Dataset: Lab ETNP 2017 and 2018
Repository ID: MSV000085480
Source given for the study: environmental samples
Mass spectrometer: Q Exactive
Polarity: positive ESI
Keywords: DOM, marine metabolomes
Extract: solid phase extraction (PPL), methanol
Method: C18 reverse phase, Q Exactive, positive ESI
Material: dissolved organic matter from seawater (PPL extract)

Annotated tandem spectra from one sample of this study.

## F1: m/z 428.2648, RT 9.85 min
237.1284 [27.4]
251.1449 [28.4]
255.1380 [25.0]
269.1537 [44.4]
279.1375 [36.6]
297.1479 [53.7] = C19H21O3+ (C3H17NO4 lost)
301.1791 [41.8] = C19H25O3+ (C3H13NO4 lost)
311.1651 [24.2] = C20H23O3+ (C2H15NO4 lost)
319.1907 [29.4] = C19H27O4+ (C3H11NO3 lost)
329.1746 [100.0] = C20H25O4+ (C2H13NO3 lost)
333.2066 [24.1] = C20H29O4+ (C2H9NO3 lost)
347.1852 [24.4] = C20H27O5+ (C2H11NO2 lost)
361.2014 [65.7] = C21H29O5+ (CH9NO2 lost)
393.2291 [42.3]
Annotation?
C22H38NO7+; most likely C22H34O7 as [M+NH4]+. No structure assigned.

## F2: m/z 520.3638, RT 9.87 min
93.0701 [14.3] = C7H9+
95.0854 [20.3] = C7H11+
105.0702 [18.8] = C8H9+
107.0855 [23.4] = C8H11+
109.0651 [16.0] = C7H9O+
109.1012 [15.3] = C8H13+
119.0856 [18.7] = C9H11+
121.1011 [18.1] = C9H13+
123.0806 [16.5] = C8H11O+
133.1015 [15.3] = C10H13+
143.0854 [16.0] = C11H11+
145.1014 [19.4]
147.1171 [14.9] = C11H15+
520.3651 [100.0] = C30H50NO6+ (precursor)
Identity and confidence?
The ion is C30H50NO6+.

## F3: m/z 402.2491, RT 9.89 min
211.1120 [9.9] = C15H15O+ (C5H21NO6 lost)
219.1382 [13.9] = C14H19O2+ (C6H17NO5 lost)
225.1277 [23.6]
229.1225 [11.6]
243.1380 [19.5]
253.1223 [33.7]
271.1329 [37.2] = C17H19O3+ (C3H17NO4 lost)
275.1643 [9.8] = C17H23O3+ (C3H13NO4 lost)
285.1486 [13.9] = C18H21O3+ (C2H15NO4 lost)
303.1588 [57.5] = C18H23O4+ (C2H13NO3 lost)
317.1754 [10.1] = C19H25O4+ (CH11NO3 lost)
321.1695 [18.8] = C18H25O5+ (C2H11NO2 lost)
335.1854 [100.0] = C19H27O5+ (CH9NO2 lost)
353.1969 [14.9] = C19H29O6+ (CH7NO lost)
What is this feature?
C20H36NO7+; most likely C20H32O7 as [M+NH4]+. No structure assigned.

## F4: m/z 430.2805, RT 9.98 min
81.0701 [38.8] = C6H9+
133.0284 [100.0] = C8H5O2+
133.1014 [24.4] = C10H13+
175.1120 [29.4] = C12H15O+
231.1379 [26.0] = C15H19O2+ (C7H21NO5 lost)
253.1589 [64.0]
271.1696 [63.1]
299.1663 [34.1]
303.1951 [63.2] = C19H27O3+ (C3H13NO4 lost)
331.1901 [38.1] = C20H27O4+ (C2H13NO3 lost)
335.2221 [54.8] = C20H31O4+ (C2H9NO3 lost)
349.2014 [25.7] = C20H29O5+ (C2H11NO2 lost)
363.2170 [38.2] = C21H31O5+ (CH9NO2 lost)
381.1700 [31.7]
Annotation?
C22H40NO7+; most likely C22H36O7 as [M+NH4]+. No structure assigned.

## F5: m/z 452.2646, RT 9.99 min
81.0701 [71.8] = C6H9+
93.0698 [76.6] = C7H9+
95.0854 [71.9] = C7H11+
105.0701 [65.9] = C8H9+
107.0856 [91.2] = C8H11+
119.0856 [100.0] = C9H11+
121.1013 [61.6] = C9H13+
133.1010 [68.0] = C10H13+
145.1012 [71.0]
147.0801 [67.7] = C10H11O+
159.1172 [61.1] = C12H15+
165.1275 [61.1] = C11H17O+
253.1217 [73.8]
353.1780 [71.4]
Best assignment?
C24H38NO7+; most likely C24H34O7 as [M+NH4]+. No structure assigned.

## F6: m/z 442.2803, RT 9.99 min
251.1438 [27.6]
265.1593 [40.2]
275.1431 [26.1]
283.1691 [48.6]
293.1534 [61.2]
297.1850 [23.3] = C20H25O2+ (C3H15NO5 lost)
311.1638 [63.1] = C20H23O3+ (C3H17NO4 lost)
325.1797 [40.9] = C21H25O3+ (C2H15NO4 lost)
329.1746 [22.2] = C20H25O4+ (C3H15NO3 lost)
343.1907 [100.0] = C21H27O4+ (C2H13NO3 lost)
357.2063 [33.0] = C22H29O4+ (CH11NO3 lost)
361.2014 [61.2] = C21H29O5+ (C2H11NO2 lost)
375.2168 [81.5] = C22H31O5+ (CH9NO2 lost)
393.2282 [47.9] = C22H33O6+ (CH7NO lost)
Which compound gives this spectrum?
C23H40NO7+; most likely C23H36O7 as [M+NH4]+. No structure assigned.

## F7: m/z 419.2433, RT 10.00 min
81.0701 [16.3] = C6H9+
93.0699 [13.3] = C7H9+
95.0856 [17.0] = C7H11+
107.0855 [37.6] = C8H11+
109.0649 [31.2] = C7H9O+
109.1012 [13.0] = C8H13+
131.0858 [14.4] = C10H11+
133.1011 [13.2] = C10H13+
135.0804 [100.0] = C9H11O+
145.1012 [13.3]
149.0963 [27.4] = C10H13O+
151.0756 [17.4] = C9H11O2+
169.0859 [16.8] = C9H13O3+
419.2433 [20.0] = C24H35O6+ (precursor)
Identity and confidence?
The ion is C24H35O6+.

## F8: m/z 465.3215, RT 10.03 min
79.0544 [23.6] = C6H7+
81.0700 [26.2] = C6H9+
83.0493 [49.3] = C5H7O+
93.0699 [27.4] = C7H9+
95.0855 [36.6] = C7H11+
107.0855 [29.4] = C8H11+
121.1012 [27.7] = C9H13+
125.0597 [100.0] = C7H9O2+
133.1012 [28.0] = C10H13+
135.1168 [42.9] = C10H15+
143.0703 [47.5] = C7H11O3+
145.1012 [24.7]
147.1168 [24.2] = C11H15+
173.1325 [23.1] = C13H17+
Identity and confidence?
The ion is C27H45O6+.
